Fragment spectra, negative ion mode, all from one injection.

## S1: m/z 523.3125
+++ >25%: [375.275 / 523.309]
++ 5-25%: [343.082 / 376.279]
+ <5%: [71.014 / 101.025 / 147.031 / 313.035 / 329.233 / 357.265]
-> Ion C25H47O11-, likely [M-H]- of C25H48O11; structure open. CE 27.5.
Peak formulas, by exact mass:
  375.275 C20H39O6- (C5H8O5 lost)
  523.309 C25H47O11- (precursor)

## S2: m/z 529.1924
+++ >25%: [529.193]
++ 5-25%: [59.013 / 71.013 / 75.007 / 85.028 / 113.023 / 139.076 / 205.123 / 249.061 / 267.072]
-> Best formula C24H25F3N8O3 as [M-H]-; not identified further. CE 27.5.
Peak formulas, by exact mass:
  113.023 C3H3N3O2-•
  267.072 C13H11F2NO3-•
  529.193 C24H24F3N8O3- (precursor)

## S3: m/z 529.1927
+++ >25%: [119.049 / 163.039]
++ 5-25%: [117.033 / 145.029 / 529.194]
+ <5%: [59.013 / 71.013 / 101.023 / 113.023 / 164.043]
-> Ion C24H33O13-, likely [M-H]- of C24H34O13; structure open. Likely class: Cinnamic acids and derivatives. CE 27.5.
Peak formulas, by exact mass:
  119.049 C8H7O-
  145.029 C9H5O2-
  163.039 C9H7O3-
  529.194 C24H33O13- (precursor)

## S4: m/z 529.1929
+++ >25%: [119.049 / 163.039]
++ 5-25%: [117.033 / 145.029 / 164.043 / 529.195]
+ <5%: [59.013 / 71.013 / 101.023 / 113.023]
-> Ion C24H33O13-, likely [M-H]- of C24H34O13; structure open. Likely class: Cinnamic acids and derivatives. CE 27.5.
Peak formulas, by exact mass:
  119.049 C8H7O-
  145.029 C9H5O2-
  163.039 C9H7O3-
  529.195 C24H33O13- (precursor)

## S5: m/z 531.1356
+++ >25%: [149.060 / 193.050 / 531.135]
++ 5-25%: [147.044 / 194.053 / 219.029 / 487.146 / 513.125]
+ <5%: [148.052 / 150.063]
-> Ion C22H18F3N8O5-; neutral C22H19F3N8O5, RDBE 16; structure open. CE 27.5.
Peak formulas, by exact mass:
  487.146 C21H18F3N8O3- (CO2 lost)
  513.125 C22H16F3N8O4- (H2O lost)
  531.135 C22H18F3N8O5- (precursor)

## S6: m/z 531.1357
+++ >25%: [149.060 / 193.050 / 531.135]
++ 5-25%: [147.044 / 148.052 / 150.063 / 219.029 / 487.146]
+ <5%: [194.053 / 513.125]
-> C22H18F3N8O5- fits the precursor and fragments; [M-H]- of C22H19F3N8O5. Structure not assigned. CE 27.5.
Peak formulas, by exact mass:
  487.146 C21H18F3N8O3- (CO2 lost)
  513.125 C22H16F3N8O4- (H2O lost)
  531.135 C22H18F3N8O5- (precursor)

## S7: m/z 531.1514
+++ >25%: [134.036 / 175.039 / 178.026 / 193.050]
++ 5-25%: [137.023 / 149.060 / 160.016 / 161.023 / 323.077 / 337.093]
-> Ion formula C26H27O12-; adduct and structure open. Likely class: Cinnamic acids and derivatives. CE 27.5.
Peak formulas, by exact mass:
  134.036 C8H6O2-•
  137.023 C7H5O3-
  149.060 C9H9O2-
  161.023 C9H5O3-
  175.039 C10H7O3-
  178.026 C9H6O4-•
  193.050 C10H9O4-
  323.077 C15H15O8-
  337.093 C16H17O8- (C10H10O4 lost)

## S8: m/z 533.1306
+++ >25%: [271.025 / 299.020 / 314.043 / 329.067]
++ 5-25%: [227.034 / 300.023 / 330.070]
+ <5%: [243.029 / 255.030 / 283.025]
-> Ion C25H25O13-, likely [M-H]- of C25H26O13; structure open. CE 27.5.
Peak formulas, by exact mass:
  227.034 C13H7O4-
  314.043 C16H10O7-•
  329.067 C17H13O7-

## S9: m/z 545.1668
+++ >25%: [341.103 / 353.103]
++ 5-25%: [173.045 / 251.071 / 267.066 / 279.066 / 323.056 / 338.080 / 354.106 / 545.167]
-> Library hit: COc1cc(C2Oc3c(OC)cc(C=CC(=O)OC4CC(O)(C(=O)O)CC(O)C4O)cc3C2CO)ccc1O; C27H30O12; [M-H]-. Class: 2-arylbenzofuran flavonoids. CE 27.5.
Peak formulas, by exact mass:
  173.045 C7H9O5-
  251.071 C16H11O3-
  267.066 C16H11O4-
  279.066 C17H11O4-
  323.056 C18H11O6-
  338.080 C19H14O6-•
  341.103 C19H17O6-
  353.103 C20H17O6- (C7H12O6 lost)
  545.167 C27H29O12- (precursor)

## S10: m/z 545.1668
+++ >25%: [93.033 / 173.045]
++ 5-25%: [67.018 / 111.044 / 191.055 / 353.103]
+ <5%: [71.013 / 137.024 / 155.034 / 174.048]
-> Ion C27H29O12-, likely [M-H]- of C27H30O12; structure open. CE 27.5.
Peak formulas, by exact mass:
  137.024 C7H5O3-
  155.034 C7H7O4-
  173.045 C7H9O5-
  191.055 C7H11O6-
  353.103 C20H17O6- (C7H12O6 lost)

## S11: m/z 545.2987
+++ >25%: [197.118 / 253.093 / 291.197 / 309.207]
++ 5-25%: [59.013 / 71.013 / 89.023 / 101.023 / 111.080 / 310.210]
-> Ion formula C27H45O11-; adduct and structure open. CE 27.5.
Peak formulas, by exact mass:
  197.118 C11H17O3-
  253.093 C9H17O8-
  291.197 C18H27O3-
  309.207 C18H29O4-

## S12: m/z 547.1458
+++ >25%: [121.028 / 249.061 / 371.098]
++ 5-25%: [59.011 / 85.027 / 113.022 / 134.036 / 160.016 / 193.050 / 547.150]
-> Ion C26H27O13-, likely [M-H]- of C26H28O13; structure open. Likely class: Organooxygen compounds. CE 27.5.
Peak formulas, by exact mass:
  134.036 C8H6O2-•
  193.050 C10H9O4-
  249.061 C9H13O8-
  371.098 C16H19O10- (C10H8O3 lost)
  547.150 C26H27O13- (precursor)

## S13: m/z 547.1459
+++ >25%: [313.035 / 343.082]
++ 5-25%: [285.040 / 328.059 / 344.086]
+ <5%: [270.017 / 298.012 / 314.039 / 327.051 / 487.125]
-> Ion C26H27O13-, likely [M-H]- of C26H28O13; structure open. CE 27.5.
Peak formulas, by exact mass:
  285.040 C15H9O6-
  313.035 C16H9O7-
  328.059 C17H12O7-•
  343.082 C18H15O7-
  487.125 C24H23O11- (C2H4O2 lost)

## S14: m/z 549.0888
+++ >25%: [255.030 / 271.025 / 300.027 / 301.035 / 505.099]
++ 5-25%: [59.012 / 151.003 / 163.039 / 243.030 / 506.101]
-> Ion C24H21O15-, likely [M-H]- of C24H22O15; structure open. Likely class: Flavonoids. CE 27.5.
Peak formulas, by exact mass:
  163.039 C9H7O3-
  243.030 C13H7O5-
  300.027 C15H8O7-•
  301.035 C15H9O7-
  505.099 C23H21O13- (CO2 lost)
Structure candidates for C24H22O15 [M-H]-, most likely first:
  Quercetin 3-O-malonylglucoside, O=C(O)CC(=O)OCC1OC(Oc2c(-c3ccc(O)c(O)c3)oc3cc(O)cc(O)c3c2=O)C(O)C(O)C1O 0.30
  O=C(O)CC(=O)OC1C(Oc2c(-c3ccc(O)c(O)c3)oc3cc(O)cc(O)c3c2=O)OC(CO)C(O)C1O 0.08
  O=C(O)CC(=O)OC1C(O)C(CO)OC(Oc2c(-c3ccc(O)c(O)c3)oc3cc(O)cc(O)c3c2=O)C1O 0.06
  none of these 0.56

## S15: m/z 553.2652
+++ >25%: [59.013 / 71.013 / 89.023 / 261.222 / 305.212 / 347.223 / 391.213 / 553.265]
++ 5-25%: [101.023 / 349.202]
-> Ion C28H41O11-, likely [M-H]- of C28H42O11; structure open. CE 27.5.
Peak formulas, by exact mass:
  261.222 C18H29O-
  305.212 C19H29O3-
  347.223 C21H31O4-
  349.202 C20H29O5-
  391.213 C22H31O6- (C6H10O5 lost)
  553.265 C28H41O11- (precursor)

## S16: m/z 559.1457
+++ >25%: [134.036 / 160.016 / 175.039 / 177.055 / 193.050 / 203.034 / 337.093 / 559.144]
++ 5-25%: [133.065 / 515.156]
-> Ion C27H27O13-, likely [M-H]- of C27H28O13; structure open. CE 27.5.
Peak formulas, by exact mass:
  133.065 C9H9O-
  134.036 C8H6O2-•
  175.039 C10H7O3-
  177.055 C10H9O3-
  193.050 C10H9O4-
  203.034 C11H7O4-
  337.093 C16H17O8-
  515.156 C26H27O11- (CO2 lost)
  559.144 C27H27O13- (precursor)

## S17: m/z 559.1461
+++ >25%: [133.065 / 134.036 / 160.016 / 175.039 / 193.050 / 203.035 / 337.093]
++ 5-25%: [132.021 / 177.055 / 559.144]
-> Ion C27H27O13-, likely [M-H]- of C27H28O13; structure open. CE 27.5.
Peak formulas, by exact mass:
  133.065 C9H9O-
  134.036 C8H6O2-•
  175.039 C10H7O3-
  177.055 C10H9O3-
  193.050 C10H9O4-
  203.035 C11H7O4-
  337.093 C16H17O8-
  559.144 C27H27O13- (precursor)

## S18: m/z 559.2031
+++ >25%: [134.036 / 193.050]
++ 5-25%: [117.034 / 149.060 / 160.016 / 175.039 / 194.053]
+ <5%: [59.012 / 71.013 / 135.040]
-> Ion C25H35O14-, likely [M-H]- of C25H36O14; structure open. Likely class: Cinnamic acids and derivatives. CE 27.5.
Peak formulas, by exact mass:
  134.036 C8H6O2-•
  149.060 C9H9O2-
  175.039 C10H7O3-
  193.050 C10H9O4-
Structure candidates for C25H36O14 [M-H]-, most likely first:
  COc1cc(C=CC(=O)OCC2(O)COC(OCC3OC(OC(C)C(C)O)C(O)C(O)C3O)C2O)ccc1O (in silico) 0.11
  none of these 0.89

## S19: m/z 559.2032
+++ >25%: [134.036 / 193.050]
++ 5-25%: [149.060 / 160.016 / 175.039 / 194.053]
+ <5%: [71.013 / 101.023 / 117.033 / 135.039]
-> Ion C25H35O14-, likely [M-H]- of C25H36O14; structure open. Likely class: Cinnamic acids and derivatives. CE 27.5.
Peak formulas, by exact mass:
  134.036 C8H6O2-•
  149.060 C9H9O2-
  175.039 C10H7O3-
  193.050 C10H9O4-
Structure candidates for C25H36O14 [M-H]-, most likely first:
  COc1cc(C=CC(=O)OCC2(O)COC(OCC3OC(OC(C)C(C)O)C(O)C(O)C3O)C2O)ccc1O (in silico) 0.11
  none of these 0.89

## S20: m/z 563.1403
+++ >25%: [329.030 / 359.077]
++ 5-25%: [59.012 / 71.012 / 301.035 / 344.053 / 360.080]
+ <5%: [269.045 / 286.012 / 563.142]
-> Ion C26H27O14-, likely [M-H]- of C26H28O14; structure open. CE 27.5.
Peak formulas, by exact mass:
  269.045 C15H9O5-
  301.035 C15H9O7-
  329.030 C16H9O8-
  344.053 C17H12O8-•
  359.077 C18H15O8-
  563.142 C26H27O14- (precursor)

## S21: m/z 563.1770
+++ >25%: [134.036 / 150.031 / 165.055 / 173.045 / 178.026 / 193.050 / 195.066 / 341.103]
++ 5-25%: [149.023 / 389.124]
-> Ion C27H31O13-, likely [M-H]- of C27H32O13; structure open. CE 27.5.
Peak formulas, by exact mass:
  134.036 C8H6O2-•
  149.023 C8H5O3-
  150.031 C8H6O3-•
  165.055 C9H9O3-
  173.045 C7H9O5-
  178.026 C9H6O4-•
  193.050 C10H9O4-
  195.066 C10H11O4-
  341.103 C19H17O6-
  389.124 C20H21O8- (C7H10O5 lost)

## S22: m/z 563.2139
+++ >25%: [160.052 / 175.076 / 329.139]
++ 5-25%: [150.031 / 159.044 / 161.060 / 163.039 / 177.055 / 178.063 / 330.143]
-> Ion C28H35O12-, likely [M-H]- of C28H36O12; structure open. Likely class: Lignan glycosides. CE 27.5.
Peak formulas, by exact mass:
  159.044 C10H7O2-
  160.052 C10H8O2-•
  161.060 C10H9O2-
  163.039 C9H7O3-
  175.076 C11H11O2-
  177.055 C10H9O3-
  329.139 C19H21O5-
Structure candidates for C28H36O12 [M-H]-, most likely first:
  COc1cc(CC2COC(c3ccc(OC4OC(COC(C)=O)C(O)C(O)C4O)c(OC)c3)C2CO)ccc1O 0.19
  none of these 0.81

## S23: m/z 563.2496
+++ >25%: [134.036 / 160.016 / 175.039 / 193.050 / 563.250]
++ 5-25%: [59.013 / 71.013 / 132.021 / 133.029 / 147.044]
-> Ion C29H39O11-, likely [M-H]- of C29H40O11; structure open. CE 27.5.
Peak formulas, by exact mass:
  133.029 C8H5O2-
  134.036 C8H6O2-•
  175.039 C10H7O3-
  193.050 C10H9O4-
  563.250 C29H39O11- (precursor)

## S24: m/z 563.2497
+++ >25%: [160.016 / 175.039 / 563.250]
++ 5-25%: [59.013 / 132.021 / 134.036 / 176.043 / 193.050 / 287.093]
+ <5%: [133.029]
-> Ion C29H39O11-, likely [M-H]- of C29H40O11; structure open. CE 27.5.
Peak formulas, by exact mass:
  133.029 C8H5O2-
  134.036 C8H6O2-•
  175.039 C10H7O3-
  193.050 C10H9O4-
  287.093 C16H15O5-
  563.250 C29H39O11- (precursor)

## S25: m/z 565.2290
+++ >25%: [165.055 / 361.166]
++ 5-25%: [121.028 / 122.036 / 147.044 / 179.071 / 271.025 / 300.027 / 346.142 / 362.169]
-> Ion C28H37O12-, likely [M-H]- of C28H38O12; structure open. Likely class: Lignan glycosides. CE 27.5.
Peak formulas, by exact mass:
  122.036 C7H6O2-•
  147.044 C9H7O2-
  165.055 C9H9O3-
  179.071 C10H11O3-
  300.027 C15H8O7-•
  361.166 C20H25O6-

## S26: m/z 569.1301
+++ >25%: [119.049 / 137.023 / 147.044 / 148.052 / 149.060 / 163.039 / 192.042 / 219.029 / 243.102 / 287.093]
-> Ion C28H25O13-, likely [M-H]- of C28H26O13; structure open. CE 27.5.
Peak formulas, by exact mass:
  119.049 C8H7O-
  137.023 C7H5O3-
  147.044 C9H7O2-
  148.052 C9H8O2-•
  149.060 C9H9O2-
  163.039 C9H7O3-
  192.042 C10H8O4-•
  219.029 C11H7O5-
  243.102 C15H15O3-
  287.093 C16H15O5-

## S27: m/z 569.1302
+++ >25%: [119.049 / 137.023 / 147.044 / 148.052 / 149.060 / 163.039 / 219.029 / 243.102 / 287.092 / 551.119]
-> Ion C28H25O13-, likely [M-H]- of C28H26O13; structure open. CE 27.5.
Peak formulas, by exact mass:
  137.023 C7H5O3-
  147.044 C9H7O2-
  148.052 C9H8O2-•
  149.060 C9H9O2-
  163.039 C9H7O3-
  219.029 C11H7O5-
  243.102 C15H15O3-
  287.092 C16H15O5-
  551.119 C28H23O12- (H2O lost)

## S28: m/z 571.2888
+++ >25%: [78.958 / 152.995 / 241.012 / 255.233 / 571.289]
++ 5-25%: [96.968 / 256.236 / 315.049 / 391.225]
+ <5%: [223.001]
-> Lipid: LPI 16:0 (C25H49O12P, [M-H]-). CE 27.5.
Peak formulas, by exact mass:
  152.995 C3H6O5P-
  241.012 C6H10O8P-
  255.233 C16H31O2-
  315.049 C9H16O10P-
  391.225 C19H36O6P- (C6H12O6 lost)
  571.289 C25H48O12P- (precursor)

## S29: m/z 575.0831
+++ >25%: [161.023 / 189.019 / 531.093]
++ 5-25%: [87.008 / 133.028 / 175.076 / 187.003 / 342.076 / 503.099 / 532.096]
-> Ion C29H19O13-, likely [M-H]- of C29H20O13; structure open. CE 27.5.
Peak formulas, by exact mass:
  161.023 C9H5O3-
  503.099 C27H19O10- (C2O3 lost)
  531.093 C28H19O11- (CO2 lost)

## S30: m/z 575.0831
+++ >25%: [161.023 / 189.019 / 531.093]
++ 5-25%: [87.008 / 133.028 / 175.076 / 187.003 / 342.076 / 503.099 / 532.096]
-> Ion C29H19O13-, likely [M-H]- of C29H20O13; structure open. CE 27.5.
Peak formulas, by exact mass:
  161.023 C9H5O3-
  503.099 C27H19O10- (C2O3 lost)
  531.093 C28H19O11- (CO2 lost)

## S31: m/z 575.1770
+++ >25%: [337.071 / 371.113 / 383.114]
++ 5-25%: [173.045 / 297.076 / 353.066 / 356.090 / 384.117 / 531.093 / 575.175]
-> Ion C28H31O13-, likely [M-H]- of C28H32O13; structure open. Likely class: 2-arylbenzofuran flavonoids. CE 27.5.
Peak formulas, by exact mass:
  173.045 C7H9O5-
  297.076 C17H13O5-
  337.071 C19H13O6-
  353.066 C19H13O7-
  356.090 C19H16O7-•
  371.113 C20H19O7-
  383.114 C21H19O7- (C7H12O6 lost)
  575.175 C28H31O13- (precursor)
Structure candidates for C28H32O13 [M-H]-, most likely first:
  COc1cc(C2Oc3c(OC)cc(C=CC(=O)OC4CC(O)(C(=O)O)CC(O)C4O)cc3C2CO)cc(OC)c1O (in silico) 0.16
  none of these 0.84

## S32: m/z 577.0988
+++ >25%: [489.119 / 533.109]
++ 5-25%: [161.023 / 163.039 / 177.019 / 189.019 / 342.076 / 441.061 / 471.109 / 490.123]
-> Ion formula C29H21O13-; adduct and structure open. CE 27.5.
Peak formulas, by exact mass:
  161.023 C9H5O3-
  163.039 C9H7O3-
  177.019 C9H5O4-
  441.061 C25H13O8- (C4H8O5 lost)
  471.109 C27H19O8- (C2H2O5 lost)
  489.119 C27H21O9- (C2O4 lost)
  533.109 C28H21O11- (CO2 lost)

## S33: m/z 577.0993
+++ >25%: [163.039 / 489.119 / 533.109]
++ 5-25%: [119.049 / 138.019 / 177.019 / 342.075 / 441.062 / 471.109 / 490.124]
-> Ion formula C29H21O13-; adduct and structure open. CE 27.5.
Peak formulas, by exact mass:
  119.049 C8H7O-
  163.039 C9H7O3-
  177.019 C9H5O4-
  342.075 C18H14O7-•
  441.062 C25H13O8- (C4H8O5 lost)
  471.109 C27H19O8- (C2H2O5 lost)
  489.119 C27H21O9- (C2O4 lost)
  533.109 C28H21O11- (CO2 lost)

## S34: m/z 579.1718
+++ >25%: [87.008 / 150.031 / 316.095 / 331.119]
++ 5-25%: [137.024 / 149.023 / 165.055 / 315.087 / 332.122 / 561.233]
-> Ion C27H31O14-, likely [M-H]- of C27H32O14; structure open. CE 27.5.
Peak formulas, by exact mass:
  137.024 C7H5O3-
  149.023 C8H5O3-
  150.031 C8H6O3-•
  165.055 C9H9O3-
  315.087 C17H15O6-
  316.095 C17H16O6-•
  331.119 C18H19O6-

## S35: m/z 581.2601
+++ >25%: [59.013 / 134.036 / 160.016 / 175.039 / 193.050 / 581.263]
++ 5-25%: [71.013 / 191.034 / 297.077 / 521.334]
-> Ion C29H41O12-, likely [M-H]- of C29H42O12; structure open. CE 27.5.
Peak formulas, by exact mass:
  134.036 C8H6O2-•
  175.039 C10H7O3-
  191.034 C10H7O4-
  193.050 C10H9O4-
  297.077 C17H13O5-
  581.263 C29H41O12- (precursor)

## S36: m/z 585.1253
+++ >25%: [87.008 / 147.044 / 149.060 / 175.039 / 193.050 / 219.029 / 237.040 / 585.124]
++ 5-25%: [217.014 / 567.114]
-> Ion C28H25O14-, likely [M-H]- of C28H26O14; structure open. CE 27.5.
Peak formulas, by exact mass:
  147.044 C9H7O2-
  149.060 C9H9O2-
  175.039 C10H7O3-
  193.050 C10H9O4-
  219.029 C11H7O5-
  237.040 C11H9O6-
  567.114 C28H23O13- (H2O lost)
  585.124 C28H25O14- (precursor)

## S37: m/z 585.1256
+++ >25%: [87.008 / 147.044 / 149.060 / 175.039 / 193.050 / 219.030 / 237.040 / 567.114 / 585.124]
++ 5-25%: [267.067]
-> Ion formula C28H25O14-; adduct and structure open. CE 27.5.
Peak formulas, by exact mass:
  147.044 C9H7O2-
  149.060 C9H9O2-
  175.039 C10H7O3-
  193.050 C10H9O4-
  219.030 C11H7O5-
  237.040 C11H9O6-
  267.067 C16H11O4-
  567.114 C28H23O13- (H2O lost)
  585.124 C28H25O14- (precursor)

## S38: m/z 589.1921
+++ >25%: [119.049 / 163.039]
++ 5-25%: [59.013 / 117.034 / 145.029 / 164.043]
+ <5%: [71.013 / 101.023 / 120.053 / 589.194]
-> Ion C29H33O13-, likely [M-H]- of C29H34O13; structure open. CE 27.5.
Peak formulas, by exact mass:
  119.049 C8H7O-
  145.029 C9H5O2-
  163.039 C9H7O3-
  589.194 C29H33O13- (precursor)
